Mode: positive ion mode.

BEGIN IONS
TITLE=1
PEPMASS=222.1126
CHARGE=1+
58.0657 52 C3H8N+
73.0287 9 C3H5O2+
89.0599 5
91.0543 17 C7H7+
93.0700 8 C7H9+
113.9639 8
119.0494 59 C8H7O+
135.0445 14 C8H7O2+ (C4H9NO lost)
137.9646 5
141.9590 6
155.9751 14
163.0393 11 C9H7O3+ (C3H9N lost)
165.0550 10 C9H9O3+ (C3H7N lost)
177.9568 8
178.1230 46 C11H16NO+ (CO2 lost)
179.1262 8
200.9727 14
222.1127 100 C12H16NO3+ (precursor)
END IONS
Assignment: Composition C12H16NO3+; not identified further. Observed at 0.1 min.

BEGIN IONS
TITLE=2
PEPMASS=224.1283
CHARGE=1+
58.0656 11 C3H8N+
60.0812 6 C3H10N+
73.0287 4 C3H5O2+
79.0544 9 C6H7+
91.0542 4 C7H7+
93.0700 29 C7H9+
94.0733 4
113.9639 16
121.0650 19 C8H9O+
137.9646 5
141.9590 14
155.9747 6
159.9460 3
159.9693 7
165.0549 41 C9H9O3+ (C3H9N lost)
166.0581 4
200.9731 8
224.1283 100 C12H18NO3+ (precursor)
END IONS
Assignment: Composition C12H18NO3+; not identified further. Observed at 0.6 min.

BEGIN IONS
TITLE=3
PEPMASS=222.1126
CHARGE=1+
58.0656 58 C3H8N+
91.0543 18 C7H7+
93.0700 7 C7H9+
113.9640 8
119.0494 57 C8H7O+
120.0527 6
121.0650 5 C8H9O+
135.0445 9 C8H7O2+ (C4H9NO lost)
141.9590 11
155.9748 5
159.9692 9
163.0390 14 C9H7O3+ (C3H9N lost)
165.0550 13 C9H9O3+ (C3H7N lost)
177.9568 5
178.1230 44 C11H16NO+ (CO2 lost)
179.1266 7
200.9727 6
222.1127 100 C12H16NO3+ (precursor)
END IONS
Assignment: Composition C12H16NO3+; not identified further. Observed at 0.8 min.

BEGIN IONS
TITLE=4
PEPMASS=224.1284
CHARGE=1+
58.0657 14 C3H8N+
60.0813 7 C3H10N+
79.0546 14 C6H7+
91.0541 4 C7H7+
93.0700 31 C7H9+
113.9640 13
119.0494 5 C8H7O+
121.0652 17 C8H9O+
137.9644 3
141.9590 13
155.9749 9
156.9828 4
159.9692 4
165.0549 35 C9H9O3+ (C3H9N lost)
166.0583 3
177.9566 4
200.9731 8
224.1284 100 C12H18NO3+ (precursor)
END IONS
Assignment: Composition C12H18NO3+; not identified further. Observed at 1.8 min.

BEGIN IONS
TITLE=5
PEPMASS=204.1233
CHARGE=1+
58.0657 7
80.0242 7
81.0701 18 C6H9+
90.9768 24
95.0855 12 C7H11+
105.0703 10 C8H9+ (CH9NO4 lost)
109.0650 100 C7H9O+ (C2H9NO3 lost)
110.0684 8
121.1014 7
123.0805 56 C8H11O+ (CH7NO3 lost)
126.0553 19
133.9351 6
141.0914 35 C8H13O2+ (CH5NO2 lost)
145.0654 7
151.0756 15 C9H11O2+ (2 H2O + NH3 lost)
169.0862 88 C9H13O3+ (H2O + NH3 lost)
187.0969 24 C9H15O4+ (NH3 lost)
204.1234 8 C9H18NO4+ (precursor)
END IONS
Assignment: Composition C9H18NO4+; not identified further. Observed at 2.1 min.

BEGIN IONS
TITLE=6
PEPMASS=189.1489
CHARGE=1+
67.0547 14 C5H7+
69.0702 21 C5H9+
71.0495 100 C4H7O+
81.0701 15 C6H9+
83.0856 13 C6H11+
85.0650 18 C5H9O+
93.0700 24 C7H9+ (C3H12O3 lost)
105.9631 21
107.0858 18 C8H11+ (C2H10O3 lost)
109.1014 13 C8H13+ (C2H8O3 lost)
111.0807 26 C7H11O+ (C3H10O2 lost)
125.0964 33 C8H13O+ (C2H8O2 lost)
135.1172 26 C10H15+ (3 H2O lost)
153.0912 17
153.1277 13 C10H17O+ (2 H2O lost)
171.1382 42 C10H19O2+ (H2O lost)
172.0971 10
173.0810 10
END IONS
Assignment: Likely formula C10H20O3 ([M+H]+, ion C10H21O3+). Observed at 2.3 min.
Structure candidates for C10H20O3 [M+H]+, most likely first: 10-Hydroxydecanoic acid, O=C(O)CCCCCCCCCO 6%; 2,6-Dimethyl-7-octene-2,3,6-triol, C=CC(C)(O)CCC(O)C(C)(C)O 4%; not listed 90%

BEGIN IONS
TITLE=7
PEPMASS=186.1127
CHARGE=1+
55.0548 12 C4H7+
67.0547 18 C5H7+
69.0703 13 C5H9+
71.0495 100 C4H7O+
79.0546 16 C6H7+
81.0701 16 C6H9+
85.0650 19 C5H9O+
93.0700 25 C7H9+ (C2H7NO3 lost)
107.0858 26 C8H11+ (CH5NO3 lost)
109.0650 13 C7H9O+ (C2H7NO2 lost)
109.1014 15 C8H13+ (CH3NO3 lost)
111.0807 48 C7H11O+ (C2H5NO2 lost)
125.0964 54 C8H13O+ (CH3NO2 lost)
135.1172 18
153.0914 30
164.9834 23
171.1018 13
171.1384 39
END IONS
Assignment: Composition C9H16NO3+; not identified further. Observed at 2.3 min.

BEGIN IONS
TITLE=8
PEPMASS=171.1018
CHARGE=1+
55.0549 24 C4H7+
67.0545 35 C5H7+
69.0703 32 C5H9+
71.0495 99 C4H7O+
72.0449 27
81.0702 25 C6H9+ (C3H6O3 lost)
83.0858 43 C6H11+ (C3H4O3 lost)
88.9527 55
93.0700 39 C7H9+ (C2H6O3 lost)
100.1123 66
107.0856 42 C8H11+ (CH2O2 + H2O lost)
109.1015 34 C8H13+ (CH2O3 lost)
111.0445 28 C6H7O2+ (C3H8O lost)
111.0806 100 C7H11O+ (C2H4O2 lost)
125.0964 75 C8H13O+ (CH2O2 lost)
130.9668 54
148.9772 73
153.0913 30 C9H13O2+ (H2O lost)
END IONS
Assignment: Likely formula C9H14O3 ([M+H]+, ion C9H15O3+). Observed at 2.4 min.

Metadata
Acquired on: Q Exactive
Study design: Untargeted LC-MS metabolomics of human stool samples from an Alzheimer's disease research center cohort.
Sample: run type: blank
Project: U19 Stanford ADRC Samples
